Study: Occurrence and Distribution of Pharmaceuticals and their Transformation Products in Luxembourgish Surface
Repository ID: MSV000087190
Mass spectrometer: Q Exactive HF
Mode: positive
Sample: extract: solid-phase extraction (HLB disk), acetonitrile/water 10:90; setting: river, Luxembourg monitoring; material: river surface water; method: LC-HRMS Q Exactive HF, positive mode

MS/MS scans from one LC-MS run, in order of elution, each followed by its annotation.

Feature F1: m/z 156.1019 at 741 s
55.0545 : 13 / 58.0654 : 219 C3H8N+ / 67.0545 : 85 C5H7+ / 69.0700 : 48 C5H9+ / 72.0445 : 18 /
83.0492 : 24 / 86.0600 : 16 / 86.0965 : 15 / 91.9669 : 15 / 93.0700 : 42 C7H9+ /
94.0652 : 13 / 95.0857 : 156 C7H11+ / 97.0650 : 35 C6H9O+ / 109.9596 : 15 / 109.9671 : 45 /
110.0602 : 22 / 110.0717 : 52 / 110.0966 : 33 C7H12N+ / 111.0807 : 65 C7H11O+ / 118.0651 : 16 /
119.0733 : 21 / 124.0759 : 33 C7H10NO+ / 126.0917 : 22 / 128.1071 : 54 C7H14NO+ / 138.0545 : 14 /
138.0919 : 69 C8H12NO+ / 139.0756 : 764 C8H11O2+ / 156.1022 : 999 precursor
Identity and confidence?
Ion formula C8H14NO2+; adduct and structure open.

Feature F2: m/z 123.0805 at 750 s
53.0390 : 14 / 55.0546 : 40 C4H7+ / 57.0701 : 30 C4H9+ / 59.9306 : 19 / 60.9383 : 35 /
67.0545 : 234 C5H7+ / 72.9372 : 15 / 77.9410 : 14 / 79.0543 : 45 C6H7+ / 80.0496 : 29 /
81.0336 : 21 C5H5O+ / 81.0701 : 452 C6H9+ / 90.9480 : 25 / 91.0548 : 11 / 93.0701 : 46 C7H9+ /
93.9359 : 26 / 94.9438 : 16 / 95.0494 : 130 C6H7O+ / 95.0858 : 295 C7H11+ / 95.9516 : 12 /
96.0444 : 13 / 96.9594 : 11 / 104.9638 : 13 / 105.0700 : 40 C8H9+ / 106.9437 : 170 /
108.0570 : 53 C7H8O+• / 108.9595 : 109 / 123.0807 : 999 precursor
What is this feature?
Ion C8H11O+, likely [M+H]+ of C8H10O; structure open. Likely class: Phenols.
Possible structures for C8H10O [M+H]+ (probability): 6% 3,4-Xylenol, Cc1ccc(O)cc1C; 4% 2-Methylbenzyl alcohol, Cc1ccccc1CO; 4% 2,4-dimethylphenol, Cc1ccc(O)c(C)c1; 4% 4-Ethylphenol, CCc1ccc(O)cc1; 4% 2,6-Xylenol, Cc1cccc(C)c1O; 78% none of these

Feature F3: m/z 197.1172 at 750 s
71.0494 : 58 / 81.0701 : 112 C6H9+ / 93.0702 : 68 C7H9+ / 95.0857 : 121 C7H11+ / 105.0700 : 56 C8H9+ /
107.0856 : 159 C8H11+ / 109.0651 : 80 C7H9O+ / 109.1014 : 185 C8H13+ / 119.0858 : 62 C9H11+ / 123.0807 : 115 C8H11O+ /
123.1170 : 56 C9H15+ / 133.1014 : 144 C10H13+ / 135.1170 : 239 C10H15+ / 137.0599 : 97 C8H9O2+ / 137.0963 : 186 C9H13O+ /
141.0548 : 65 / 151.0757 : 68 C9H11O2+ / 151.1119 : 151 C10H15O+ / 155.1065 : 60 / 161.0963 : 173 C11H13O+ /
165.0549 : 62 / 165.0895 : 71 / 169.1014 : 86 / 179.0706 : 77 / 179.1069 : 637 C11H15O2+ /
182.1094 : 70 / 183.0504 : 69 / 197.1175 : 999 precursor
Best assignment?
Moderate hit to Loliolide, CC1(C)CC(O)CC2(C)OC(=O)C=C12; C11H16O3 as [M+H]+. The formula is firmer than the structure.

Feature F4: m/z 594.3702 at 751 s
57.0338 : 29 / 59.0494 : 13 / 83.0493 : 13 / 87.0442 : 103 C4H7O2+ / 89.0598 : 999 C4H9O2+ /
99.0442 : 18 / 101.0599 : 89 C5H9O2+ / 107.0704 : 24 / 127.0755 : 16 / 131.0704 : 25 /
133.0861 : 789 C6H13O3+ / 145.0861 : 98 C7H13O3+ / 177.1124 : 119 C8H17O4+ / 189.1120 : 21
What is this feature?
Ion C25H56NO14+, likely [M+NH4]+ of C25H52O14; structure open.
Possible structures for C25H52O14 [M+NH4]+ (probability): 7% OCCOCCOCCOCCOCCOCCOCC(O)COCCOCCOCCOCCOCCO (in silico); 5% OCCOCCOCCOCCOCCOCCOCCOCCOCCOCCOCCOCC(O)CO (in silico); 4% COC(O)COCCOCCOCCOCCOCCOCCOCCOCCOCCOCCOCCO; 3% OCCOCCOCCOCCOCCOCCOCCOCC(O)COCCOCCOCCOCCO (in silico); 81% none of these

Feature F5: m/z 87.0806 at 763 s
53.0025 : 55 / 54.9378 : 30 / 55.0182 : 36 / 55.0546 : 155 C4H7+ / 59.0494 : 110 C3H7O+ /
60.9809 : 29 / 68.9185 : 33 / 69.0337 : 45 / 69.0700 : 999 C5H9+ / 70.0370 : 170
Annotation?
Ion C5H11O+, likely [M+H]+ of C5H10O; structure open. Likely class: Organooxygen compounds.
Possible structures for C5H10O [M+H]+ (probability): 37% Pentanal, CCCCC=O; 7% Isovaleraldehyde, CC(C)CC=O; 6% 2-methylbutanal, CCC(C)C=O; 5% 2-methyl-3-buten-2-ol, C=CC(C)(C)O; 45% none of these

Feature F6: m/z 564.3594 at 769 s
73.0649 : 16 C4H9O+ / 87.0443 : 102 C4H7O2+ / 89.0599 : 999 C4H9O2+ / 107.0705 : 18 / 131.0705 : 25 C6H11O3+ /
133.0861 : 496 C6H13O3+ / 175.0968 : 10 C8H15O4+ / 177.1124 : 75 C8H17O4+
Best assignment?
Formula C24H50O13, ion [M+NH4]+. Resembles dodecaethylene glycol (OCCOCCOCCOCCOCCOCCOCCOCCOCCOCCOCCOCCO) but not peak for peak; possibly an isomer.

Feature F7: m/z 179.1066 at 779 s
81.0701 : 30 C6H9+ / 91.0544 : 27 C7H7+ / 93.0702 : 62 C7H9+ / 95.0493 : 27 C6H7O+ / 95.0857 : 47 C7H11+ /
105.0700 : 107 C8H9+ / 107.0857 : 145 C8H11+ / 109.0650 : 31 C7H9O+ / 109.1013 : 51 C8H13+ / 119.0857 : 158 C9H11+ /
121.0649 : 60 C8H9O+ / 121.1013 : 90 C9H13+ / 123.0806 : 76 C8H11O+ / 133.0651 : 37 C9H9O+ / 133.1014 : 565 C10H13+ /
135.0806 : 30 C9H11O+ / 135.1168 : 55 C10H15+ / 137.0599 : 55 C8H9O2+ / 137.0965 : 130 C9H13O+ / 147.0442 : 30 /
151.0753 : 39 C9H11O2+ / 151.1120 : 99 C10H15O+ / 152.1071 : 53 / 161.0599 : 37 / 161.0963 : 318 C11H13O+ /
161.1326 : 42 / 162.0555 : 60 / 179.1070 : 999 precursor
What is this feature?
Ion formula C11H15O2+; adduct and structure open.

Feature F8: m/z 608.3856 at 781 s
73.0649 : 22 C4H9O+ / 87.0442 : 113 C4H7O2+ / 89.0598 : 999 C4H9O2+ / 107.0704 : 19 / 117.0911 : 12 C6H13O2+ /
131.0704 : 31 / 133.0860 : 497 C6H13O3+ / 177.1123 : 71 C8H17O4+
Best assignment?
[M+NH4]+ of C26H54O14. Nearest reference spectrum HO-PEG13-OH, C(O)COCCOCCOCCOCCOCCOCCOCCOCCOCCOCCOCCOCCO; the fit is partial, so an isomer is as likely.

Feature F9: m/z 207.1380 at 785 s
85.0286 : 153 C4H5O2+ / 95.0857 : 45 C7H11+ / 105.0702 : 84 C8H9+ / 107.0857 : 93 C8H11+ / 109.1014 : 68 C8H13+ /
119.0859 : 100 C9H11+ / 121.1013 : 88 C9H13+ / 123.0807 : 118 C8H11O+ / 123.1170 : 210 C9H15+ / 133.1013 : 70 C10H13+ /
135.0807 : 44 C9H11O+ / 137.0964 : 51 C9H13O+ / 145.1013 : 47 C11H13+ / 147.0807 : 92 C10H11O+ / 147.1170 : 154 C11H15+ /
149.0964 : 198 C10H13O+ / 151.0755 : 88 C9H11O2+ / 161.0598 : 69 / 161.0963 : 131 C11H13O+ / 161.1326 : 127 C12H17+ /
165.0910 : 55 C10H13O2+ / 165.1277 : 75 C11H17O+ / 171.1171 : 48 C13H15+ / 189.0551 : 62 / 189.0914 : 136 /
189.1276 : 269 C13H17O+ / 190.0864 : 66 / 207.1382 : 999 precursor
Annotation?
Ion formula C13H19O2+; adduct and structure open.

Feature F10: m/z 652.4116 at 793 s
73.0649 : 20 C4H9O+ / 87.0442 : 130 C4H7O2+ / 89.0598 : 999 C4H9O2+ / 107.0704 : 15 / 117.0911 : 15 C6H13O2+ /
131.0705 : 38 C6H11O3+ / 133.0861 : 493 C6H13O3+ / 175.0969 : 12 C8H15O4+ / 177.1123 : 68 C8H17O4+
Which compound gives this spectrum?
C28H58O15, [M+NH4]+: HO-PEG14-OH or an isomer (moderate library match). OCCOCCOCCOCCOCCOCCOCCOCCOCCOCCOCCOCCOCCOCCO

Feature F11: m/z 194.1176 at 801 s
55.0545 : 68 C4H7+ / 69.0701 : 41 C5H9+ / 81.0700 : 11 / 93.0702 : 11 / 96.0445 : 10 /
96.0810 : 15 / 97.1014 : 219 C7H13+ / 98.0603 : 93 C5H8NO+ / 107.0857 : 28 C8H11+ / 109.0649 : 24 C7H9O+ /
110.0603 : 27 C6H8NO+ / 121.1013 : 17 C9H13+ / 123.1171 : 14 / 124.0761 : 34 C7H10NO+ / 124.1123 : 222 C8H14N+ /
138.1280 : 404 C9H16N+ / 148.0760 : 11 / 148.1124 : 21 C10H14N+ / 149.0964 : 12 / 150.0269 : 17 /
152.0708 : 12 / 152.1073 : 201 C9H14NO+ / 162.0553 : 13 / 166.1230 : 408 C10H16NO+ / 176.0709 : 14 /
176.1073 : 19 C11H14NO+ / 180.0114 : 10 / 194.1179 : 999 precursor
Identity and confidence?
Ion formula C11H16NO2+; adduct and structure open.

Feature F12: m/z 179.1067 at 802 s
79.0543 : 6 / 81.0700 : 7 / 91.0544 : 14 C7H7+ / 93.0701 : 41 C7H9+ / 95.0494 : 10 C6H7O+ /
95.0857 : 7 / 105.0702 : 22 C8H9+ / 107.0857 : 118 C8H11+ / 109.0650 : 10 C7H9O+ / 109.1014 : 17 C8H13+ /
119.0857 : 28 C9H11+ / 121.0650 : 24 C8H9O+ / 123.0443 : 12 C7H7O2+ / 123.0807 : 11 C8H11O+ / 123.1170 : 10 C9H15+ /
133.0651 : 14 C9H9O+ / 133.1014 : 193 C10H13+ / 135.0806 : 10 C9H11O+ / 135.1171 : 15 C10H15+ / 137.0601 : 18 C8H9O2+ /
137.0964 : 29 C9H13O+ / 147.0446 : 9 / 151.0757 : 12 C9H11O2+ / 151.1120 : 26 C10H15O+ / 152.1072 : 9 /
161.0600 : 33 / 161.0964 : 142 C11H13O+ / 179.1070 : 999 precursor
Annotation?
Ion formula C11H15O2+; adduct and structure open.

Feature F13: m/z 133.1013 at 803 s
55.0180 : 7 / 55.0544 : 22 / 56.9425 : 11 / 68.9823 : 10 / 72.9371 : 11 /
79.0544 : 38 C6H7+ / 79.0566 : 7 / 86.9928 : 19 / 90.9479 : 16 / 91.0544 : 132 C7H7+ /
93.0702 : 36 C7H9+ / 95.0493 : 9 / 103.0544 : 17 / 104.9635 : 12 / 105.0036 : 37 /
105.0337 : 15 / 105.0701 : 595 C8H9+ / 115.0545 : 10 / 117.0702 : 9 / 118.0777 : 18 /
119.0191 : 50 / 123.0140 : 11 / 131.0857 : 67 / 133.1014 : 999 precursor
Annotation?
Ion formula C10H13+; adduct and structure open. Possibly an in-source product of F12.

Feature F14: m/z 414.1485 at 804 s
89.0598 : 18 / 103.0391 : 12 / 138.0916 : 12 / 172.0971 : 81 C8H14NO3+ / 221.1076 : 999 C15H13N2+ /
247.1232 : 77 C17H15N2+ / 260.0924 : 20 / 269.0745 : 236 C15H13N2OS+ / 273.1239 : 30 / 295.0899 : 34 /
366.1815 : 501 C21H24N3O3+ / 414.1489 : 231 precursor
What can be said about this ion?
Ion C21H24N3O4S+, likely [M+H]+ of C21H23N3O4S; structure open. Likely class: Benzothiazepines.
Possible structures for C21H23N3O4S [M+H]+ (probability): 20% O=C(O)COCCN1CCN(C2=Nc3ccccc3S(=O)c3ccccc32)CC1 (in silico); 80% none of these

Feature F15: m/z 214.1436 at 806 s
55.0545 : 16 / 57.0701 : 30 / 71.0857 : 19 / 83.0494 : 11 / 83.0856 : 60 C6H11+ /
85.1013 : 10 / 86.9911 : 10 / 88.0757 : 19 / 89.0791 : 13 / 126.0915 : 222 C7H12NO+ /
141.0008 : 27 / 142.9945 : 11 / 150.1279 : 20 / 152.1071 : 15 / 153.0910 : 26 /
154.0861 : 11 / 154.1589 : 44 / 158.0275 : 11 / 158.0601 : 20 / 158.0966 : 13 /
168.1384 : 48 C10H18NO+ / 178.1229 : 256 C11H16NO+ / 186.0916 : 22 / 196.1335 : 999 C11H18NO2+ / 214.1440 : 75 precursor
What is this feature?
Ion formula C11H20NO3+; adduct and structure open.

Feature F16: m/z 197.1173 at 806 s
93.0700 : 51 C7H9+ / 95.0492 : 14 C6H7O+ / 105.0700 : 12 C8H9+ / 107.0857 : 203 C8H11+ / 109.0649 : 11 C7H9O+ /
109.1013 : 16 C8H13+ / 119.0857 : 18 C9H11+ / 121.0649 : 31 C8H9O+ / 133.1013 : 171 C10H13+ / 135.1169 : 503 C10H15+ /
137.0598 : 13 C8H9O2+ / 137.0963 : 26 C9H13O+ / 151.1119 : 42 C10H15O+ / 161.0963 : 220 C11H13O+ / 179.1068 : 985 C11H15O2+ /
197.1174 : 999 precursor
Which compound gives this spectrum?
Level 2: Loliolide | C11H16O3 | [M+H]+ | CC1(C)CC(O)CC2(C)OC(=O)C=C12

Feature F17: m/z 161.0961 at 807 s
55.0182 : 16 C3H3O+ / 69.0337 : 13 / 69.0700 : 7 / 79.8896 : 6 / 80.9379 : 6 /
81.0699 : 7 / 91.0544 : 41 C7H7+ / 93.0700 : 19 C7H9+ / 96.9376 : 15 / 103.0393 : 10 /
105.0701 : 199 C8H9+ / 114.9483 : 8 / 115.0543 : 10 / 117.0699 : 11 / 118.9548 : 8 /
119.0858 : 119 C9H11+ / 121.0652 : 6 / 128.0624 : 8 / 131.0857 : 17 C10H11+ / 132.9589 : 20 /
133.0350 : 7 / 133.0650 : 180 C9H9O+ / 133.1014 : 352 C10H13+ / 143.0493 : 10 / 143.0857 : 59 C11H11+ /
146.0729 : 23 / 146.9746 : 29 / 161.0963 : 999 precursor
Best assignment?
Ion formula C11H13O+; adduct and structure open. May be an in-source fragment. Possibly an in-source product of F16.

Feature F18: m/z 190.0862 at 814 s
91.0544 : 11 / 95.0493 : 9 / 117.0701 : 11 / 119.0857 : 6 / 120.0809 : 7 /
121.0649 : 177 C8H9O+ / 133.0523 : 10 / 134.0601 : 8 / 134.0966 : 56 C9H12N+ / 144.0812 : 9 /
145.0652 : 11 / 147.0680 : 49 C9H9NO+• / 148.0200 : 137 / 162.0556 : 5 / 162.0916 : 363 C10H12NO+ /
172.0394 : 27 / 172.1124 : 6 / 172.1204 : 7 / 175.0629 : 19 / 190.0864 : 999 precursor
Identity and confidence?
Ion formula C11H12NO2+; adduct and structure open.

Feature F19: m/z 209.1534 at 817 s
83.0491 : 134 C5H7O+ / 93.0700 : 179 C7H9+ / 95.0856 : 156 C7H11+ / 107.0857 : 288 C8H11+ / 109.0650 : 171 C7H9O+ /
121.0650 : 142 C8H9O+ / 121.1012 : 245 C9H13+ / 123.0806 : 182 C8H11O+ / 131.0856 : 142 C10H11+ / 135.0806 : 225 C9H11O+ /
145.1013 : 162 C11H13+ / 147.1170 : 140 C11H15+ / 149.0599 : 167 / 149.0964 : 517 C10H13O+ / 149.1327 : 251 C11H17+ /
151.1121 : 275 C10H15O+ / 153.0911 : 148 C9H13O2+ / 163.0757 : 174 / 163.1119 : 399 C11H15O+ / 163.1483 : 150 C12H19+ /
165.1279 : 191 C11H17O+ / 177.0549 : 141 / 177.0902 : 157 / 181.1012 : 148 / 191.0705 : 146 /
191.1072 : 333 / 191.1435 : 292 C13H19O+ / 209.1534 : 999 precursor
What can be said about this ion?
Ion formula C13H21O2+; adduct and structure open.

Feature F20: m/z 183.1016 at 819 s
69.0699 : 48 C5H9+ / 71.0493 : 47 C4H7O+ / 81.0701 : 87 C6H9+ / 83.0492 : 40 C5H7O+ / 93.0701 : 58 C7H9+ /
95.0493 : 51 C6H7O+ / 95.0857 : 156 C7H11+ / 99.0442 : 125 C5H7O2+ / 99.0806 : 46 C6H11O+ / 105.0336 : 41 C7H5O+ /
105.0701 : 44 C8H9+ / 109.0650 : 48 C7H9O+ / 109.1016 : 111 C8H13+ / 119.0858 : 77 C9H11+ / 121.1014 : 160 C9H13+ /
123.0443 : 57 C7H7O2+ / 123.0806 : 197 C8H11O+ / 123.1171 : 47 / 125.0600 : 52 C7H9O2+ / 127.0393 : 40 C6H7O3+ /
137.0601 : 54 C8H9O2+ / 137.0964 : 248 C9H13O+ / 151.0391 : 39 / 155.0857 : 69 / 155.1068 : 38 C9H15O2+ /
165.0914 : 221 C10H13O2+ / 168.0935 : 53 / 183.1020 : 999 precursor
What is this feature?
Ion formula C10H15O3+; adduct and structure open.

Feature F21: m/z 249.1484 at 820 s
109.0287 : 607 C6H5O2+ / 119.0858 : 92 C9H11+ / 131.0858 : 89 C10H11+ / 133.1014 : 130 C10H13+ / 143.0856 : 93 C11H11+ /
145.1015 : 102 C11H13+ / 147.0806 : 90 C10H11O+ / 147.1170 : 95 C11H15+ / 149.0965 : 92 C10H13O+ / 161.0964 : 321 C11H13O+ /
165.0912 : 222 C10H13O2+ / 165.1276 : 89 C11H17O+ / 171.1172 : 119 C13H15+ / 175.1122 : 169 C12H15O+ / 179.1070 : 89 C11H15O2+ /
185.1331 : 126 C14H17+ / 189.0915 : 156 C12H13O2+ / 189.1279 : 296 C13H17O+ / 190.0868 : 183 / 191.1072 : 140 C12H15O2+ /
203.1072 : 181 C13H15O2+ / 203.1436 : 208 C14H19O+ / 204.1024 : 272 / 213.1279 : 123 C15H17O+ / 231.1016 : 194 /
231.1385 : 349 C15H19O2+ / 231.1748 : 471 / 249.1482 : 999 precursor
What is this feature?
Ion C15H21O3+, likely [M+H]+ of C15H20O3; structure open. Likely class: Prenol lipids.

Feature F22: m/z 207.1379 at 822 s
81.0701 : 59 C6H9+ / 105.0702 : 57 C8H9+ / 107.0858 : 91 C8H11+ / 109.0649 : 69 C7H9O+ / 119.0858 : 130 C9H11+ /
121.1014 : 87 C9H13+ / 123.0807 : 86 C8H11O+ / 133.1014 : 105 C10H13+ / 137.0962 : 61 C9H13O+ / 145.1017 : 69 C11H13+ /
147.0806 : 127 C10H11O+ / 147.1171 : 234 C11H15+ / 149.0964 : 219 C10H13O+ / 151.0756 : 88 C9H11O2+ / 159.0442 : 75 /
161.0963 : 142 C11H13O+ / 161.1327 : 206 C12H17+ / 163.1117 : 55 C11H15O+ / 165.0913 : 79 C10H13O2+ / 165.1277 : 108 C11H17O+ /
171.1168 : 60 C13H15+ / 177.0549 : 125 / 179.0704 : 51 / 179.1069 : 61 C11H15O2+ / 189.0549 : 75 /
189.0915 : 109 / 189.1277 : 266 C13H17O+ / 207.1383 : 999 precursor
What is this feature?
Ion C13H19O2+, likely [M+H]+ of C13H18O2; structure open.
Possible structures for C13H18O2 [M+H]+ (probability): 7% 4-Oxo-b-ionone, CC(=O)C=CC1=C(C)C(=O)CCC1(C)C; 6% CC1=CCC2(O1)C(C)=CC(=O)CC2(C)C; 5% 3,5,5-trimethyl-4-[(E)-3-oxobut-1-enyl]cyclohex-3-en-1-one, CC(=O)C=CC1=C(C)CC(=O)CC1(C)C; 82% none of these
